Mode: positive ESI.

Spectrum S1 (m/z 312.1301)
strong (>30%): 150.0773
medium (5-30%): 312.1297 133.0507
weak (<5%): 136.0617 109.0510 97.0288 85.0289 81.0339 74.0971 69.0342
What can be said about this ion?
C12H18N5O5+; most likely C12H17N5O5 as [M+H]+. No structure assigned. Estimated probability 0.97. Collision energy 27.5.
Peak assignments: 312.1297: C12H18N5O5+ precursor; 150.0773: C6H8N5+; 133.0507: C6H5N4+; 85.0289: C4H5O2+

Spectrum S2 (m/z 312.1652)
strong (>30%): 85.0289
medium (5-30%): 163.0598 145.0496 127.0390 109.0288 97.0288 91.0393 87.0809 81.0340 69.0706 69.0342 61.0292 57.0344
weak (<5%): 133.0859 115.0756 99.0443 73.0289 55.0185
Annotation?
C12H26NO8+; most likely C12H22O8 as [M+NH4]+. No structure assigned. Estimated probability 0.96. Collision energy 27.5.
Peak assignments: 163.0598: C6H11O5+; 145.0496: C6H9O4+; 133.0859: C6H13O3+; 127.0390: C6H7O3+; 115.0756: C6H11O2+; 109.0288: C6H5O2+; 99.0443: C5H7O2+; 97.0288: C5H5O2+; 91.0393: C3H7O3+; 87.0809: C5H11O+; 85.0289: C4H5O2+; 81.0340: C5H5O+; 73.0289: C3H5O2+; 69.0706: C5H9+; 69.0342: C4H5O+; 61.0292: C2H5O2+; 57.0344: C3H5O+

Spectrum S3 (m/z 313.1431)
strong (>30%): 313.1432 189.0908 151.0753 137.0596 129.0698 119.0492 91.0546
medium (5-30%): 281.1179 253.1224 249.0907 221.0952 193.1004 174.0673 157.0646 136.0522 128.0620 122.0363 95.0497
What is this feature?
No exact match. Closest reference: 1-(4-hydroxy-3-methoxyphenyl)-6-methoxy-2,3-dimethyl-3,4-dihydro-1H-naphthalene-2,7-diol, COc1cc(C2c3cc(O)c(OC)cc3CC(C)C2(C)O)ccc1O ([M+H-H2O]+ 327.1591), shifted by -14.0157 (-CH2). Ion formula C19H21O4+. Treat the relationship as a lead only. Collision energy 27.5.
Peak assignments: 313.1432: C19H21O4+ precursor; 281.1179: C18H17O3+ (loss of CH4O); 189.0908: C12H13O2+; 174.0673: C11H10O2+•; 157.0646: C11H9O+; 151.0753: C9H11O2+; 137.0596: C8H9O2+; 129.0698: C10H9+; 128.0620: C10H8+•; 119.0492: C8H7O+; 91.0546: C7H7+

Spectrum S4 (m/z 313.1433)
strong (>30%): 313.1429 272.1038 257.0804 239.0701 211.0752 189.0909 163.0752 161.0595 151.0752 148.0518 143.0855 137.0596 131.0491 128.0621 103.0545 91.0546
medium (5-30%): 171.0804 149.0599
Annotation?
Composition C19H21O4+; not identified further. Estimated probability 1.00. Collision energy 27.5.
Peak assignments: 313.1429: C19H21O4+ precursor; 272.1038: C16H16O4+•; 257.0804: C15H13O4+ (loss of C4H8); 239.0701: C15H11O3+ (loss of C4H10O); 211.0752: C14H11O2+; 189.0909: C12H13O2+; 171.0804: C12H11O+; 163.0752: C10H11O2+; 161.0595: C10H9O2+; 151.0752: C9H11O2+; 149.0599: C9H9O2+; 148.0518: C9H8O2+•; 143.0855: C11H11+; 137.0596: C8H9O2+; 131.0491: C9H7O+; 128.0621: C10H8+•; 103.0545: C8H7+; 91.0546: C7H7+

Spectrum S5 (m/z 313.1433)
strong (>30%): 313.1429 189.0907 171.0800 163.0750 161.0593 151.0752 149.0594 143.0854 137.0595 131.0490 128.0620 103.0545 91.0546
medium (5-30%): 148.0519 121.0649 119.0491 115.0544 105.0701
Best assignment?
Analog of 2-Methoxy-4-{(2S,3R)-7-methoxy-3-methyl-5-[(1E)-1-propen-1-yl]-2,3-dihydro-1-benzofuran-2-yl}phenol (CC=Cc1cc(OC)c2c(c1)C(C)C(c1ccc(O)c(OC)c1)O2); mass difference -14.0157, -CH2. Likely C19H20O4, observed as [M+H]+. The scaffold is a hypothesis. Collision energy 27.5.
Peak assignments: 313.1429: C19H21O4+ precursor; 189.0907: C12H13O2+; 171.0800: C12H11O+; 163.0750: C10H11O2+; 161.0593: C10H9O2+; 151.0752: C9H11O2+; 149.0594: C9H9O2+; 148.0519: C9H8O2+•; 143.0854: C11H11+; 137.0595: C8H9O2+; 131.0490: C9H7O+; 128.0620: C10H8+•; 121.0649: C8H9O+; 119.0491: C8H7O+; 115.0544: C9H7+; 105.0701: C8H9+; 103.0545: C8H7+; 91.0546: C7H7+

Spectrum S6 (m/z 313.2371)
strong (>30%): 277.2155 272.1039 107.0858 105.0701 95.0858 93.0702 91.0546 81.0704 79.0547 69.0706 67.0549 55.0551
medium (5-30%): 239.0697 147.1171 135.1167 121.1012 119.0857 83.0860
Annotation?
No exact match. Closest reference: FA 18:2 ([M+H]+ 281.2475), shifted by +31.9898 (+O2). Formula C18H32O4, [M+H]+. Most simply two more oxygens, position undetermined. The scaffold is a hypothesis. Collision energy 27.5.
Peak assignments: 147.1171: C11H15+; 135.1167: C10H15+; 121.1012: C9H13+; 119.0857: C9H11+; 107.0858: C8H11+; 105.0701: C8H9+; 95.0858: C7H11+; 93.0702: C7H9+; 91.0546: C7H7+; 83.0860: C6H11+; 81.0704: C6H9+; 79.0547: C6H7+; 69.0706: C5H9+; 67.0549: C5H7+; 55.0551: C4H7+

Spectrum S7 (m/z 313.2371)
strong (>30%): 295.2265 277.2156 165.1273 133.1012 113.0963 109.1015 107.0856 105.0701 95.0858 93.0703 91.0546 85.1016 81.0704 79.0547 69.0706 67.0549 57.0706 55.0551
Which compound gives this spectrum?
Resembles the [M+H]+ spectrum of FA 18:3;O (m/z 295.2268); the precursor differs by +H2O. That gives C18H33O4+. Reads as water added: a hydrated form, or a less dehydrated ion of the same compound. Treat the relationship as a lead only. Collision energy 27.5.
Peak assignments: 295.2265: C18H31O3+ (loss of H2O); 277.2156: C18H29O2+ (loss of 2 H2O); 165.1273: C11H17O+; 133.1012: C10H13+; 113.0963: C7H13O+; 109.1015: C8H13+; 107.0856: C8H11+; 105.0701: C8H9+; 95.0858: C7H11+; 93.0703: C7H9+; 91.0546: C7H7+; 85.1016: C6H13+; 81.0704: C6H9+; 79.0547: C6H7+; 69.0706: C5H9+; 67.0549: C5H7+; 57.0706: C4H9+; 55.0551: C4H7+

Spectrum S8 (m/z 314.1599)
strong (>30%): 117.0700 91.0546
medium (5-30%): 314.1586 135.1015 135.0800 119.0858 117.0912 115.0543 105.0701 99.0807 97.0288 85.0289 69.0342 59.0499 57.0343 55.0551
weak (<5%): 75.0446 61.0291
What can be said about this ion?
Composition C15H24NO6+; not identified further. Estimated probability 0.93. Collision energy 27.5.
Peak assignments: 314.1586: C15H24NO6+ precursor; 135.1015: C6H15O3+; 135.0800: C9H11O+; 119.0858: C9H11+; 117.0912: C6H13O2+; 117.0700: C9H9+; 115.0543: C9H7+; 105.0701: C8H9+; 99.0807: C6H11O+; 97.0288: C5H5O2+; 91.0546: C7H7+; 85.0289: C4H5O2+; 75.0446: C3H7O2+; 69.0342: C4H5O+; 61.0291: C2H5O2+; 59.0499: C3H7O+; 57.0343: C3H5O+; 55.0551: C4H7+

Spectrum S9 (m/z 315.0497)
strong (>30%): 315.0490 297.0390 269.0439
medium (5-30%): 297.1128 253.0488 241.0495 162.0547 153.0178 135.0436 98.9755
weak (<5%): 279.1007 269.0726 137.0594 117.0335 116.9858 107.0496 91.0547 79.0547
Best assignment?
C16H11O7+; most likely C16H10O7 as [M+H]+. No structure assigned. Estimated probability 0.81. Collision energy 27.5.
Peak assignments: 315.0490: C16H11O7+ precursor; 297.0390: C16H9O6+ (loss of H2O); 269.0439: C15H9O5+ (loss of CH2O2); 253.0488: C15H9O4+ (loss of CH2O3); 241.0495: C14H9O4+ (loss of C2H2O3); 153.0178: C7H5O4+; 135.0436: C8H7O2+

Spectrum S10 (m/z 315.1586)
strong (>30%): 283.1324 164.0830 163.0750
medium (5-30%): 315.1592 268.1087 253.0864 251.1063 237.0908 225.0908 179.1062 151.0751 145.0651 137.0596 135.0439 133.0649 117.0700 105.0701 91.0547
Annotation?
Composition C19H23O4+; not identified further. Estimated probability 0.99. Collision energy 27.5.
Peak assignments: 315.1592: C19H23O4+ precursor; 283.1324: C18H19O3+ (loss of CH4O); 268.1087: C17H16O3+•; 253.0864: C16H13O3+ (loss of C3H10O); 251.1063: C17H15O2+ (loss of C2H8O2); 237.0908: C16H13O2+ (loss of C3H10O2); 225.0908: C15H13O2+ (loss of C4H10O2); 179.1062: C11H15O2+; 164.0830: C10H12O2+•; 163.0750: C10H11O2+; 151.0751: C9H11O2+; 145.0651: C10H9O+; 137.0596: C8H9O2+; 135.0439: C8H7O2+; 133.0649: C9H9O+; 117.0700: C9H9+; 105.0701: C8H9+; 91.0547: C7H7+

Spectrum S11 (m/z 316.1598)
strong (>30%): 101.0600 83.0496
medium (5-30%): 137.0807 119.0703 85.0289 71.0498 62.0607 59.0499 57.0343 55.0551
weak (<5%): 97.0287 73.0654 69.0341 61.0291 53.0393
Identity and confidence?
Composition C11H26NO9+; not identified further. Estimated probability 0.98. Collision energy 27.5.
Peak assignments: 137.0807: C5H13O4+; 119.0703: C5H11O3+; 101.0600: C5H9O2+; 85.0289: C4H5O2+; 83.0496: C5H7O+; 71.0498: C4H7O+; 61.0291: C2H5O2+; 59.0499: C3H7O+; 57.0343: C3H5O+; 55.0551: C4H7+

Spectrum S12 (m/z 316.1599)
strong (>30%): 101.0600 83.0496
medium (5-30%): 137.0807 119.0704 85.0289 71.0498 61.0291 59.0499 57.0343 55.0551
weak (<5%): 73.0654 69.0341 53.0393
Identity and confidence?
C11H26NO9+; most likely C11H22O9 as [M+NH4]+. No structure assigned. Estimated probability 0.91. Collision energy 27.5.
Peak assignments: 137.0807: C5H13O4+; 119.0704: C5H11O3+; 101.0600: C5H9O2+; 85.0289: C4H5O2+; 83.0496: C5H7O+; 71.0498: C4H7O+; 61.0291: C2H5O2+; 59.0499: C3H7O+; 57.0343: C3H5O+; 55.0551: C4H7+
Candidates for C11H22O9 [M+NH4]+, with the chance of each: CC(O)C(OC1OC(CO)C(O)C(O)C1O)C(O)CO: 6%; CC(O)(CO)C(CO)OC1OC(CO)C(O)C(O)C1O: 5%; something else: 89%

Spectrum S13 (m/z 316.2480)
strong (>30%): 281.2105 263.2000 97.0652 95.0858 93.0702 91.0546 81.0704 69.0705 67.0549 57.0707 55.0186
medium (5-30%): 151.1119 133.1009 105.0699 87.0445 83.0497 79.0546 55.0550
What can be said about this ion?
C17H34NO4+; most likely C17H30O4 as [M+NH4]+. No structure assigned. Estimated probability 0.93. Collision energy 27.5.
Peak assignments: 281.2105: C17H29O3+ (loss of H2O + NH3); 263.2000: C17H27O2+ (loss of 2 H2O + NH3); 151.1119: C10H15O+; 133.1009: C10H13+; 105.0699: C8H9+; 97.0652: C6H9O+; 95.0858: C7H11+; 93.0702: C7H9+; 91.0546: C7H7+; 87.0445: C4H7O2+; 83.0497: C5H7O+; 81.0704: C6H9+; 79.0546: C6H7+; 69.0705: C5H9+; 67.0549: C5H7+; 57.0707: C4H9+; 55.0550: C4H7+; 55.0186: C3H3O+

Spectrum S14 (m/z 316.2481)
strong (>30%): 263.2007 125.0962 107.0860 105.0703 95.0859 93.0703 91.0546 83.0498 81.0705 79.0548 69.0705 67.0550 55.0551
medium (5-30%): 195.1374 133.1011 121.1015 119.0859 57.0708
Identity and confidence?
C17H34NO4+; most likely C17H30O4 as [M+NH4]+. No structure assigned. Estimated probability 0.91. Collision energy 27.5.
Peak assignments: 263.2007: C17H27O2+ (loss of 2 H2O + NH3); 133.1011: C10H13+; 125.0962: C8H13O+; 121.1015: C9H13+; 119.0859: C9H11+; 107.0860: C8H11+; 105.0703: C8H9+; 95.0859: C7H11+; 93.0703: C7H9+; 91.0546: C7H7+; 83.0498: C5H7O+; 81.0705: C6H9+; 79.0548: C6H7+; 69.0705: C5H9+; 67.0550: C5H7+; 57.0708: C4H9+; 55.0551: C4H7+

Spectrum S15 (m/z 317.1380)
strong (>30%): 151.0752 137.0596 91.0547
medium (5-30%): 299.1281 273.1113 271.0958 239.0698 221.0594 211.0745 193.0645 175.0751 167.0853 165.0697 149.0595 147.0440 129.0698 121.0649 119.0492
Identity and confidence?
Level 3: related to the [M+H-H2O]+ ion of a known compound, CC(=O)OC1CCC(C)C2(C)C(OC(C)=O)c3c(C)coc3C(=O)C12, with -CH2 (-14.0157 Da). Ion formula C18H21O5+. Treat the relationship as a lead only. Collision energy 27.5.
Peak assignments: 299.1281: C18H19O4+ (loss of H2O); 273.1113: C16H17O4+ (loss of C2H4O); 271.0958: C16H15O4+ (loss of C2H6O); 239.0698: C15H11O3+ (loss of C3H10O2); 221.0594: C15H9O2+ (loss of C3H12O3); 211.0745: C14H11O2+; 175.0751: C11H11O2+; 167.0853: C13H11+; 165.0697: C13H9+; 151.0752: C9H11O2+; 149.0595: C9H9O2+; 147.0440: C9H7O2+; 137.0596: C8H9O2+; 129.0698: C10H9+; 119.0492: C8H7O+; 91.0547: C7H7+

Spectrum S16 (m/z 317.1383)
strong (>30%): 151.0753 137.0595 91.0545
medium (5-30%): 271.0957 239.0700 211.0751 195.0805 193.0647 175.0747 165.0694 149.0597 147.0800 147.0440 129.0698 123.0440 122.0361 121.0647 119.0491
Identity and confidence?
Composition C18H21O5+; not identified further. Estimated probability 1.00. Collision energy 27.5.
Peak assignments: 271.0957: C16H15O4+ (loss of C2H6O); 239.0700: C15H11O3+ (loss of C3H10O2); 211.0751: C14H11O2+; 195.0805: C14H11O+; 175.0747: C11H11O2+; 165.0694: C13H9+; 151.0753: C9H11O2+; 149.0597: C9H9O2+; 147.0800: C10H11O+; 147.0440: C9H7O2+; 137.0595: C8H9O2+; 129.0698: C10H9+; 123.0440: C7H7O2+; 122.0361: C7H6O2+•; 121.0647: C8H9O+; 119.0491: C8H7O+; 91.0545: C7H7+

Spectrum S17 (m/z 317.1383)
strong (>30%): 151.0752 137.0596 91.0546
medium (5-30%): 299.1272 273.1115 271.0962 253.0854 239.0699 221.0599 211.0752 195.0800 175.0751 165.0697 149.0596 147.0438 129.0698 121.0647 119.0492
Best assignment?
Level 3: related to the [M+H-H2O]+ ion of a known compound, CC(=O)OC1CCC(C)C2(C)C(OC(C)=O)c3c(C)coc3C(=O)C12, with -CH2 (-14.0157 Da). Ion formula C18H21O5+. The link is tentative. Collision energy 27.5.
Peak assignments: 299.1272: C18H19O4+ (loss of H2O); 273.1115: C16H17O4+ (loss of C2H4O); 271.0962: C16H15O4+ (loss of C2H6O); 253.0854: C16H13O3+ (loss of C2H8O2); 239.0699: C15H11O3+ (loss of C3H10O2); 221.0599: C15H9O2+ (loss of C3H12O3); 211.0752: C14H11O2+; 195.0800: C14H11O+; 175.0751: C11H11O2+; 165.0697: C13H9+; 151.0752: C9H11O2+; 149.0596: C9H9O2+; 147.0438: C9H7O2+; 137.0596: C8H9O2+; 129.0698: C10H9+; 119.0492: C8H7O+; 91.0546: C7H7+

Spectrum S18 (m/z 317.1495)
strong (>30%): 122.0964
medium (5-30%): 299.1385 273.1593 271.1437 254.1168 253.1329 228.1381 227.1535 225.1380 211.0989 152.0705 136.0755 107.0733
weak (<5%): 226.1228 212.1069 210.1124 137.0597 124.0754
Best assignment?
C17H21N2O4+; most likely C17H20N2O4 as [M+H]+. No structure assigned. Estimated probability 0.84. Collision energy 27.5.
Peak assignments: 299.1385: C17H19N2O3+ (loss of H2O); 273.1593: C16H21N2O2+ (loss of CO2); 271.1437: C16H19N2O2+ (loss of CH2O2); 254.1168: C16H16NO2+ (loss of CH5NO2); 253.1329: C16H17N2O+ (loss of CH2O2 + H2O); 228.1381: C15H18NO+ (loss of C2H3NO3); 227.1535: C15H19N2+ (loss of C2H2O4); 225.1380: C15H17N2+ (loss of C2H4O4); 152.0705: C8H10NO2+; 136.0755: C8H10NO+; 122.0964: C8H12N+

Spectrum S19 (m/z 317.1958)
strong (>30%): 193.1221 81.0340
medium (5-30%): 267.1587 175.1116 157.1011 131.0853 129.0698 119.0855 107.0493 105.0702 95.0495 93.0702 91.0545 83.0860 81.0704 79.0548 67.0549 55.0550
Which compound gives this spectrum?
C16H29O6+; most likely C16H28O6 as [M+H]+. No structure assigned. Estimated probability 0.96. Collision energy 27.5.
Peak assignments: 267.1587: C15H23O4+ (loss of CH6O2); 157.1011: C12H13+; 131.0853: C10H11+; 129.0698: C10H9+; 119.0855: C9H11+; 107.0493: C7H7O+; 105.0702: C8H9+; 95.0495: C6H7O+; 93.0702: C7H9+; 91.0545: C7H7+; 83.0860: C6H11+; 81.0704: C6H9+; 81.0340: C5H5O+; 79.0548: C6H7+; 67.0549: C5H7+; 55.0550: C4H7+

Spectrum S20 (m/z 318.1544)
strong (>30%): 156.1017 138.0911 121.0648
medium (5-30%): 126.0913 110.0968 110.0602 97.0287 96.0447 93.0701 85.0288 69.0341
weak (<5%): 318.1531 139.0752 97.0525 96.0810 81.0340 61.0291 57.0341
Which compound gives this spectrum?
Composition C14H24NO7+; not identified further. Estimated probability 1.00. Collision energy 27.5.
Peak assignments: 318.1531: C14H24NO7+ precursor; 156.1017: C8H14NO2+; 139.0752: C8H11O2+; 138.0911: C8H12NO+; 126.0913: C7H12NO+; 121.0648: C8H9O+; 110.0968: C7H12N+; 110.0602: C6H8NO+; 97.0287: C5H5O2+; 96.0810: C6H10N+; 96.0447: C5H6NO+; 93.0701: C7H9+; 85.0288: C4H5O2+; 81.0340: C5H5O+; 69.0341: C4H5O+

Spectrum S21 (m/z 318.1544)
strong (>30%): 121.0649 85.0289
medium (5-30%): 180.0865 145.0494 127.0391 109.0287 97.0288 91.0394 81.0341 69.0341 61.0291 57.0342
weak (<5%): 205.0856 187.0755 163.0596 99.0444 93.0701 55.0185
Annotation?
Salidroside, C14H20O7, [M+NH4]+, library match (level 2). SMILES OCC1OC(OCCc2ccc(O)cc2)C(O)C(O)C1O The isomer 2-[4-(2-hydroxyethyl)phenoxy]-6-(hydroxymethyl)oxane-3,4,5-triol (OCCc1ccc(OC2OC(CO)C(O)C(O)C2O)cc1) fits about as well. Compound class: Organic oxygen compounds > Organooxygen compounds. Collision energy 27.5.
Peak assignments: 205.0856: C12H13O3+; 187.0755: C12H11O2+; 145.0494: C6H9O4+; 127.0391: C6H7O3+; 121.0649: C8H9O+; 109.0287: C6H5O2+; 99.0444: C5H7O2+; 97.0288: C5H5O2+; 93.0701: C7H9+; 91.0394: C3H7O3+; 85.0289: C4H5O2+; 81.0341: C5H5O+; 69.0341: C4H5O+; 61.0291: C2H5O2+; 57.0342: C3H5O+; 55.0185: C3H3O+

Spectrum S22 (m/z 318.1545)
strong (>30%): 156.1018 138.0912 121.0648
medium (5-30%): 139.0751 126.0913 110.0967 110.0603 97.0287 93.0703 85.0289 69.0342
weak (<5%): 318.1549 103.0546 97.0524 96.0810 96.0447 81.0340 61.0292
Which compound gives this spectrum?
C14H24NO7+; most likely C14H23NO7 as [M+H]+. No structure assigned. Estimated probability 0.96. Collision energy 27.5.
Peak assignments: 318.1549: C14H24NO7+ precursor; 156.1018: C8H14NO2+; 139.0751: C8H11O2+; 138.0912: C8H12NO+; 126.0913: C7H12NO+; 121.0648: C8H9O+; 110.0967: C7H12N+; 110.0603: C6H8NO+; 97.0287: C5H5O2+; 96.0447: C5H6NO+; 93.0703: C7H9+; 85.0289: C4H5O2+; 69.0342: C4H5O+; 61.0292: C2H5O2+

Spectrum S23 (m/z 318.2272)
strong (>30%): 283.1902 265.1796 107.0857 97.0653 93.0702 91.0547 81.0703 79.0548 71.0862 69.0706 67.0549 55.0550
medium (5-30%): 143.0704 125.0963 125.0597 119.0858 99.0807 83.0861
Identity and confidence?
C16H32NO5+; most likely C16H28O5 as [M+NH4]+. No structure assigned. Likely class: Fatty Acyls. Estimated probability 0.98. Collision energy 27.5.
Peak assignments: 283.1902: C16H27O4+ (loss of H2O + NH3); 265.1796: C16H25O3+ (loss of 2 H2O + NH3); 143.0704: C7H11O3+; 125.0963: C8H13O+; 125.0597: C7H9O2+; 119.0858: C9H11+; 107.0857: C8H11+; 99.0807: C6H11O+; 97.0653: C6H9O+; 93.0702: C7H9+; 91.0547: C7H7+; 83.0861: C6H11+; 81.0703: C6H9+; 79.0548: C6H7+; 71.0862: C5H11+; 69.0706: C5H9+; 67.0549: C5H7+; 55.0550: C4H7+

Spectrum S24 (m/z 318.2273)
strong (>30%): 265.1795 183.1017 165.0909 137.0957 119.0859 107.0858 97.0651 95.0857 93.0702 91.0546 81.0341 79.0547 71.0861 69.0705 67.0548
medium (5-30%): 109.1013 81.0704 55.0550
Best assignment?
C16H32NO5+; most likely C16H28O5 as [M+NH4]+. No structure assigned. Likely class: Fatty Acyls. Estimated probability 0.98. Collision energy 27.5.
Peak assignments: 265.1795: C16H25O3+ (loss of 2 H2O + NH3); 165.0909: C10H13O2+; 137.0957: C9H13O+; 119.0859: C9H11+; 109.1013: C8H13+; 107.0858: C8H11+; 97.0651: C6H9O+; 95.0857: C7H11+; 93.0702: C7H9+; 91.0546: C7H7+; 81.0704: C6H9+; 81.0341: C5H5O+; 79.0547: C6H7+; 71.0861: C5H11+; 69.0705: C5H9+; 67.0548: C5H7+; 55.0550: C4H7+

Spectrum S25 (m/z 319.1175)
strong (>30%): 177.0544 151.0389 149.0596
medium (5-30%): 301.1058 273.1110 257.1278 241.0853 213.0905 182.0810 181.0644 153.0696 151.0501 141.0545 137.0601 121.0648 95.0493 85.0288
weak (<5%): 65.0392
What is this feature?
C17H19O6+; most likely C17H18O6 as [M+H]+. No structure assigned. Estimated probability 0.96. Collision energy 27.5.
Peak assignments: 241.0853: C15H13O3+ (loss of C2H6O3); 213.0905: C14H13O2+; 181.0644: C13H9O+; 177.0544: C10H9O3+; 153.0696: C12H9+; 151.0389: C8H7O3+; 149.0596: C9H9O2+; 141.0545: C7H9O3+; 137.0601: C8H9O2+; 121.0648: C8H9O+; 95.0493: C6H7O+; 85.0288: C4H5O2+
Candidates for C17H18O6 [M+H]+, with the chance of each: COc1cc(C(=O)C(CO)c2ccc(O)c(OC)c2)ccc1O: 41%; Erone, COc1cc(C(=O)C(CO)Oc2ccccc2OC)ccc1O: 18%; COc1ccc(C(=O)C(O)Cc2ccc(O)c(OC)c2)c(O)c1: 7%; COc1ccc(O)c(C(=O)C(CO)c2ccc(OC)c(O)c2)c1: 4%; something else: 30%

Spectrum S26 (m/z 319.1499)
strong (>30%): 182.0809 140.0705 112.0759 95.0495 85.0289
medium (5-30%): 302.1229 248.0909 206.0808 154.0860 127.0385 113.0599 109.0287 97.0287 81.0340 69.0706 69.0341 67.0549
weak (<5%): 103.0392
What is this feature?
Composition C13H23N2O7+; not identified further. Estimated probability 1.00. Collision energy 27.5.
Peak assignments: 302.1229: C13H20NO7+ (loss of NH3); 248.0909: C13H14NO4+ (loss of H9NO3); 206.0808: C11H12NO3+; 182.0809: C9H12NO3+; 154.0860: C8H12NO2+; 140.0705: C7H10NO2+; 127.0385: C6H7O3+; 113.0599: C6H9O2+; 112.0759: C6H10NO+; 109.0287: C6H5O2+; 97.0287: C5H5O2+; 95.0495: C6H7O+; 85.0289: C4H5O2+; 81.0340: C5H5O+; 69.0706: C5H9+; 69.0341: C4H5O+; 67.0549: C5H7+

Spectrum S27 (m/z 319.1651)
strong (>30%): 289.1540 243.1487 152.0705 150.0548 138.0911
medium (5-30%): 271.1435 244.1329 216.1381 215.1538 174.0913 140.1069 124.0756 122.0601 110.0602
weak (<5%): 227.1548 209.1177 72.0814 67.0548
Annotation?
C17H23N2O4+; most likely C17H22N2O4 as [M+H]+. No structure assigned. Estimated probability 0.75. Collision energy 27.5.
Peak assignments: 289.1540: C16H21N2O3+ (loss of CH2O); 271.1435: C16H19N2O2+ (loss of CH4O2); 244.1329: C15H18NO2+ (loss of C2H5NO2); 243.1487: C15H19N2O+ (loss of C2H4O3); 227.1548: C15H19N2+ (loss of C2H4O4); 216.1381: C14H18NO+; 215.1538: C14H19N2+; 174.0913: C11H12NO+; 152.0705: C8H10NO2+; 150.0548: C8H8NO2+; 140.1069: C8H14NO+; 138.0911: C8H12NO+; 124.0756: C7H10NO+; 122.0601: C7H8NO+; 110.0602: C6H8NO+; 72.0814: C4H10N+; 67.0548: C5H7+

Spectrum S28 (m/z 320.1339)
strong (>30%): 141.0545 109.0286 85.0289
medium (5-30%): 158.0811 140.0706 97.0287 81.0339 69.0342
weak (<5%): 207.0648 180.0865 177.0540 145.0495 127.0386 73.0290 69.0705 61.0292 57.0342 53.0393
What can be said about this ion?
C13H22NO8+; most likely C13H18O8 as [M+NH4]+. No structure assigned. Estimated probability 0.98. Collision energy 27.5.
Peak assignments: 158.0811: C7H12NO3+; 141.0545: C7H9O3+; 127.0386: C6H7O3+; 109.0286: C6H5O2+; 97.0287: C5H5O2+; 85.0289: C4H5O2+; 81.0339: C5H5O+; 69.0705: C5H9+; 69.0342: C4H5O+; 61.0292: C2H5O2+
Candidates for C13H18O8 [M+NH4]+, with the chance of each: COc1ccc(O)c(OC2OC(CO)C(O)C(O)C2O)c1: 6%; Methoxybenzenediol + O-Hex, COc1cc(O)ccc1OC1OC(CO)C(O)C(O)C1O: 4%; something else: 90%

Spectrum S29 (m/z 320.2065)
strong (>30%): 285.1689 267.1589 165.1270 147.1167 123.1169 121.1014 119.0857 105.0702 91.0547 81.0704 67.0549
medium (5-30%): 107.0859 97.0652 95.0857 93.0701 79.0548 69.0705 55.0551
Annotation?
C15H30NO6+; most likely C15H26O6 as [M+NH4]+. No structure assigned. Estimated probability 0.99. Collision energy 27.5.
Peak assignments: 285.1689: C15H25O5+ (loss of H2O + NH3); 267.1589: C15H23O4+ (loss of 2 H2O + NH3); 165.1270: C11H17O+; 147.1167: C11H15+; 123.1169: C9H15+; 121.1014: C9H13+; 119.0857: C9H11+; 107.0859: C8H11+; 105.0702: C8H9+; 97.0652: C6H9O+; 95.0857: C7H11+; 93.0701: C7H9+; 91.0547: C7H7+; 81.0704: C6H9+; 79.0548: C6H7+; 69.0705: C5H9+; 67.0549: C5H7+; 55.0551: C4H7+

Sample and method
Source given for the study: Cycas revoluta
Acquired on: Q Exactive
Data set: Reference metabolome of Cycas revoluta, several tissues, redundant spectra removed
